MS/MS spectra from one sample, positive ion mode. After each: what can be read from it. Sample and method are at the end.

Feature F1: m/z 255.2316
55.0547 335 = C4H7+, 57.0704 999 = C4H9+, 69.0702 888 = C5H9+, 71.0858 757 = C5H11+, 81.0701 679 = C6H9+, 83.0857 847 = C6H11+, 85.1013 347 = C6H13+, 93.0699 418 = C7H9+, 95.0856 572 = C7H11+, 97.1012 754 = C7H13+, 107.0856 382 = C8H11+, 109.1014 381 = C8H13+, 121.1014 530 = C9H13+, 135.1171 587 = C10H15+, 149.1326 478, 163.1481 352, 219.2109 598 = C16H27+ (2 H2O lost), 237.2213 285 = C16H29O+ (H2O lost)
-> The ion is C16H31O2+. Class: Fatty Acyls. Elutes at 5.2 min.

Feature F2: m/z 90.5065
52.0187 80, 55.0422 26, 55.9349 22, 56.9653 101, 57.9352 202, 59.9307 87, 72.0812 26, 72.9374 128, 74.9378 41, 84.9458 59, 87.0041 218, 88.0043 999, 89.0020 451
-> No annotation. Elutes at 5.2 min.

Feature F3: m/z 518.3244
60.0811 29 = C3H10N+, 86.0965 197 = C5H12N+, 104.1070 999 = C5H14NO+, 105.1104 43, 125.0014 22, 146.9820 167 = C2H5NaO4P+, 184.0735 441, 313.2725 76 = C19H37O3+, 459.2485 267 = C21H41NaO7P+ (C3H9N lost), 460.2527 72, 518.3229 76 = precursor
-> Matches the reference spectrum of LPC 16:0: C24H50NO7P, ion [M+Na]+. The spectrum gives chain length, not branching or attachment site. Elutes at 5.2 min.

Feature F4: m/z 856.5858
57.0704 71 = C4H9+, 67.0546 76 = C5H7+, 71.0732 54, 71.0858 54 = C5H11+, 79.0544 62 = C6H7+, 81.0700 59 = C6H9+, 85.1020 36, 86.0965 703 = C5H12N+, 91.0541 70 = C7H7+, 93.0699 47 = C7H9+, 95.0856 89 = C7H11+, 119.0857 42 = C9H11+, 131.0861 36, 146.9820 999 = C2H5NaO4P+, 184.0735 136, 673.5158 193, 674.5204 99, 797.5109 45 = C45H75NaO8P+ (C3H9N lost)
-> Lipid PC 40:6 (C48H84NO8P, [M+Na]+); chains and positions are not fixed. Elutes at 5.2 min.

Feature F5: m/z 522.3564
60.0812 44 = C3H10N+, 86.0965 149 = C5H12N+, 104.1070 652 = C5H14NO+, 105.1104 22, 125.0000 51 = C2H6O4P+, 184.0736 999 = C5H15NO4P+, 185.0771 39, 504.3446 20, 506.3605 22, 522.3563 54 = precursor
-> Fragments are those of a lysophosphatidylcholine. Mass fits LPC 18:1, C26H52NO7P, as [M+H]+. Elutes at 5.3 min.

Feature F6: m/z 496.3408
60.0812 42 = C3H10N+, 86.0965 154 = C5H12N+, 104.1070 775 = C5H14NO+, 105.1103 39, 125.0000 55 = C2H6O4P+, 184.0736 999 = C5H15NO4P+, 185.0771 61, 478.3298 42 = C24H49NO6P+ (H2O lost), 496.3400 122 = precursor
-> lysophosphatidylcholine; LPC 16:0; C24H50NO7P; [M+H]+. Branching and the place of the chain on the backbone are not determined. Elutes at 5.2 min.

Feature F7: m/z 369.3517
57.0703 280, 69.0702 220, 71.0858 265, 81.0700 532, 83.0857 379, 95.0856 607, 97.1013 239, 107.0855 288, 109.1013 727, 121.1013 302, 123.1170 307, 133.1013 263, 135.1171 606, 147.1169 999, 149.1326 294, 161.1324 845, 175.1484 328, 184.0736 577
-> Not annotated. Elutes at 5.3 min.

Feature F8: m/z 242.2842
57.0704 399 = C4H9+, 58.0741 20, 71.0858 296 = C5H11+, 72.0898 23, 85.1013 199 = C6H13+, 242.2842 999 = precursor
-> The ion is C16H36N+. Elutes at 5.2 min.

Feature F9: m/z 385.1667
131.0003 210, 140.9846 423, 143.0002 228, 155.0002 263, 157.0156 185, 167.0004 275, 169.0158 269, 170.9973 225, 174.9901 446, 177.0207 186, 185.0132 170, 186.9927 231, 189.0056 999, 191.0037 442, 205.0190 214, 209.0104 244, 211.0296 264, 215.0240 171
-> Not annotated. Elutes at 5.1 min.

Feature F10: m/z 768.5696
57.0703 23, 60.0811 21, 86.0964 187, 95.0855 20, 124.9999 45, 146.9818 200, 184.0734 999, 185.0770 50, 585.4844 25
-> Unknown. Elutes at 5.1 min.

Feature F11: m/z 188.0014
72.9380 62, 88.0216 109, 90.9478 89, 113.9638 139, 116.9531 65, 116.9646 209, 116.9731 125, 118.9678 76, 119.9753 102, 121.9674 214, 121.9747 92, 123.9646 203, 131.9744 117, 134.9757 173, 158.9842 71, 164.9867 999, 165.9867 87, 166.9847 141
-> Unassigned. Elutes at 5.3 min.

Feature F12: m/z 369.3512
57.0704 352 = C4H9+, 71.0858 294 = C5H11+, 81.0700 560 = C6H9+, 83.0856 373 = C6H11+, 93.0699 249 = C7H9+, 95.0855 676 = C7H11+, 97.1012 243 = C7H13+, 107.0856 249 = C8H11+, 109.1012 650 = C8H13+, 121.1028 310, 123.1184 243, 135.1171 551 = C10H15+, 147.1170 840 = C11H15+, 149.1326 278 = C11H17+, 161.1324 783 = C12H17+, 175.1483 321 = C13H19+, 184.0735 470, 369.3513 999 = precursor
-> Level 4: C27H45+. Elutes at 5.1 min.

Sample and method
Sample origin: Mus musculus
MS platform: Q-Exactive
Preparation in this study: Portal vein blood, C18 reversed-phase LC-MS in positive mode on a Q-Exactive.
This injection: latitude and longitude as deposited: 32.84 N, 117.26 W; material: portal vein blood; medium: high-fat diet; treatment: intermittent hypoxia (IHH); time: 4 weeks; genotype: LDLR knockout; method: C18 reversed-phase, positive mode, Q-Exactive
Title: Mouse Blood Metabolites
